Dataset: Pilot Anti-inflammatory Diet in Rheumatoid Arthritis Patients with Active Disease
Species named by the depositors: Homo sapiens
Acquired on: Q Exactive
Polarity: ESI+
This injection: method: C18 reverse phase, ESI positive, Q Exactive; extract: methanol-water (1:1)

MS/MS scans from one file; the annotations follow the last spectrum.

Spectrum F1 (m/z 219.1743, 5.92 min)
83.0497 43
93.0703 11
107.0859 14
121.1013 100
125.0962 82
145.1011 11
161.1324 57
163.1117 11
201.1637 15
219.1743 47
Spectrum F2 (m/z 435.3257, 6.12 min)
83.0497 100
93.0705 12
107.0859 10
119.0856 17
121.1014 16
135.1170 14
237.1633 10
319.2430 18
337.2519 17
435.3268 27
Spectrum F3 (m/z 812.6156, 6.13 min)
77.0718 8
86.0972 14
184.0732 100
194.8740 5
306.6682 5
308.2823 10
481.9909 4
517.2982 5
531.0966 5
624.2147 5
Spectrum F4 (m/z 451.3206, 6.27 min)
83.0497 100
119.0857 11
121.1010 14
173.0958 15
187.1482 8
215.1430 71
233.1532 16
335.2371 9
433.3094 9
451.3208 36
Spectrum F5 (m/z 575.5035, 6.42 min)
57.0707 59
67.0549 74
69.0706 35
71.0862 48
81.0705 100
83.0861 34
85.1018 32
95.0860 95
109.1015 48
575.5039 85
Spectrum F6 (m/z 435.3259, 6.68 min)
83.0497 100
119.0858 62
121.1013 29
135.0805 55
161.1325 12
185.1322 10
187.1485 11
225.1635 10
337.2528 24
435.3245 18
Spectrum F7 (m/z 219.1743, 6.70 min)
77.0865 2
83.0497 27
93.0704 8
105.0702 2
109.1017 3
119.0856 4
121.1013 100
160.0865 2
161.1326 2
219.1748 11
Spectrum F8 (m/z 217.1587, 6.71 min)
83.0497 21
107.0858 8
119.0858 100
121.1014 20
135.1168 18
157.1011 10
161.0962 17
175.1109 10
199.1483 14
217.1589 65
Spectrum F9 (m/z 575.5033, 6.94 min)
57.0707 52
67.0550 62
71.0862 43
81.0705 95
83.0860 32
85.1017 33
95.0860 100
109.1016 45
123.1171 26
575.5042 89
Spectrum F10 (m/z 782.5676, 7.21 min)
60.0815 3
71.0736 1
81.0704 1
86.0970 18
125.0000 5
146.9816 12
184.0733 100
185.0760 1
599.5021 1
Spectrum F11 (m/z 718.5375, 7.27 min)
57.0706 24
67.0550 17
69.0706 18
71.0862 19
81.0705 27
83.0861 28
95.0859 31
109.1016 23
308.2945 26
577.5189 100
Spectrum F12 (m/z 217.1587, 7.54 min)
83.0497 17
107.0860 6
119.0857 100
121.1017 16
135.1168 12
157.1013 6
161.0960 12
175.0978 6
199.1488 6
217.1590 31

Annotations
F1 (219.1743): Composition C15H23O+; not identified further.
Annotated peaks: 219.1743 = precursor; 201.1637 = C15H21+ (H2O lost); 163.1117 = C11H15O+ (C4H8 lost); 161.1324 = C12H17+ (C3H6O lost); 145.1011 = C11H13+ (C4H10O lost); 125.0962 = C8H13O+ (C7H10 lost); 121.1013 = C9H13+ (C6H10O lost); 107.0859 = C8H11+; 93.0703 = C7H9+; 83.0497 = C5H7O+
F2 (435.3257): Composition C30H43O2+; not identified further.
Annotated peaks: 435.3268 = precursor; 337.2519 = C24H33O+ (C6H10O lost); 319.2430 = C24H31+; 237.1633 = C18H21+; 135.1170 = C10H15+; 121.1014 = C9H13+; 119.0856 = C9H11+; 107.0859 = C8H11+; 93.0705 = C7H9+; 83.0497 = C5H7O+
F3 (812.6156): Lipid: PC 38:3 (C46H86NO8P, [M+H]+). Sum composition; the individual chains are not resolved.
Annotated peaks: 184.0732 = C5H15NO4P+; 86.0972 = C5H12N+
F4 (451.3206): Composition C30H43O3+; not identified further.
Annotated peaks: 451.3208 = precursor; 433.3094 = C30H41O2+ (H2O lost); 335.2371 = C24H31O+; 233.1532 = C15H21O2+; 215.1430 = C15H19O+; 187.1482 = C14H19+; 173.0958 = C12H13O+; 121.1010 = C9H13+; 119.0857 = C9H11+; 83.0497 = C5H7O+
F5 (575.5035): Likely formula C37H68O5 ([M+H-H2O]+, ion C37H67O4+). Class: Glycerolipids.
Annotated peaks: 575.5039 = precursor; 109.1015 = C8H13+; 95.0860 = C7H11+; 85.1018 = C6H13+; 83.0861 = C6H11+; 81.0705 = C6H9+; 71.0862 = C5H11+; 69.0706 = C5H9+; 67.0549 = C5H7+; 57.0707 = C4H9+
F6 (435.3259): Composition C30H43O2+; not identified further.
Annotated peaks: 435.3245 = precursor; 337.2528 = C24H33O+ (C6H10O lost); 225.1635 = C17H21+; 187.1485 = C14H19+; 185.1322 = C14H17+; 161.1325 = C12H17+; 135.0805 = C9H11O+; 121.1013 = C9H13+; 119.0858 = C9H11+; 83.0497 = C5H7O+
F7 (219.1743): Composition C15H23O+; not identified further.
Annotated peaks: 219.1748 = precursor; 121.1013 = C9H13+ (C6H10O lost); 93.0704 = C7H9+; 83.0497 = C5H7O+
F8 (217.1587): Composition C15H21O+; not identified further.
Annotated peaks: 217.1589 = precursor; 199.1483 = C15H19+ (H2O lost); 161.0962 = C11H13O+ (C4H8 lost); 157.1011 = C12H13+ (C3H8O lost); 135.1168 = C10H15+ (C5H6O lost); 121.1014 = C9H13+ (C6H8O lost); 119.0858 = C9H11+ (C6H10O lost); 107.0858 = C8H11+; 83.0497 = C5H7O+
F9 (575.5033): Likely formula C37H68O5 ([M+H-H2O]+, ion C37H67O4+).
Annotated peaks: 575.5042 = precursor; 123.1171 = C9H15+; 109.1016 = C8H13+; 95.0860 = C7H11+; 85.1017 = C6H13+; 83.0860 = C6H11+; 81.0705 = C6H9+; 71.0862 = C5H11+; 67.0550 = C5H7+; 57.0707 = C4H9+
F10 (782.5676): Composition C42H82NNaO8P+; not identified further.
Annotated peaks: 146.9816 = C2H5NaO4P+; 86.0970 = C5H12N+
F11 (718.5375): phosphatidylethanolamine; PE 34:1; C39H76NO8P; [M+H]+.
Annotated peaks: 577.5189 = C37H69O4+; 308.2945 = C20H38NO+; 109.1016 = C8H13+; 95.0859 = C7H11+; 83.0861 = C6H11+; 81.0705 = C6H9+; 71.0862 = C5H11+; 69.0706 = C5H9+; 67.0550 = C5H7+; 57.0706 = C4H9+
F12 (217.1587): Composition C15H21O+; not identified further.
Annotated peaks: 217.1590 = precursor; 199.1488 = C15H19+ (H2O lost); 161.0960 = C11H13O+ (C4H8 lost); 157.1013 = C12H13+ (C3H8O lost); 135.1168 = C10H15+ (C5H6O lost); 121.1017 = C9H13+ (C6H8O lost); 119.0857 = C9H11+ (C6H10O lost); 107.0860 = C8H11+; 83.0497 = C5H7O+
